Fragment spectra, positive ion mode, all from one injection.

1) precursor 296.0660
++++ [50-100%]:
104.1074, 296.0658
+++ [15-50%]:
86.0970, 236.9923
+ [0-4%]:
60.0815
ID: [M+K]+ of C8H20NO6P: Glycero-3-phosphocholine, C[N+](C)(C)CCOP(=O)([O-])OCC(O)CO. Class: Glycerophospholipids. CE 27.5.
Assigned peaks: 86.0970 C5H12N+; 104.1074 C5H14NO+ choline; 236.9923 C5H11KO6P+ (*CCOP(=O)([O-])OCC(O)CO); 296.0658 C8H20KNO6P+ (precursor)
Candidates for C8H20NO6P [M+K]+, with the chance of each: Glycero-3-phosphocholine, C[N+](C)(C)CCOP(=O)([O-])OCC(O)CO: 95%; other: 5%

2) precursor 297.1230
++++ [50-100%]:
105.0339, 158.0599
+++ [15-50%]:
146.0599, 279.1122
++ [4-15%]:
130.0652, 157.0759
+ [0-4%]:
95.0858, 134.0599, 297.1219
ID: Likely formula C17H16N2O3 ([M+H]+, ion C17H17N2O3+). CE 27.5.
Assigned peaks: 105.0339 C7H5O+; 130.0652 C9H8N+; 146.0599 C9H8NO+; 157.0759 C10H9N2+; 158.0599 C10H8NO+; 279.1122 C17H15N2O2+ loss of H2O; 297.1219 C17H17N2O3+ (precursor)

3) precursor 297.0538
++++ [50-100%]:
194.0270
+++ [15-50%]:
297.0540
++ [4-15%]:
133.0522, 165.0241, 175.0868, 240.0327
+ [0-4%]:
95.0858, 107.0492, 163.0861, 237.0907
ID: Ion formula probably C12H13N2O5S+. CE 27.5.
Assigned peaks: 175.0868 C10H11N2O+; 194.0270 C9H8NO2S+; 240.0327 C10H10NO4S+ loss of C2H3NO; 297.0540 C12H13N2O5S+ (precursor)
Candidates for C12H12N2O5S [M+H]+, with the chance of each: COc1cc2nc(C(=O)NCC(=O)O)sc2cc1OC (in silico): 13%; other: 87%

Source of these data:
Species named by the depositors: Oryza sativa
MS platform: Q Exactive
Title: Reference metabolome of Oryza sativa, several tissues, redundant spectra removed
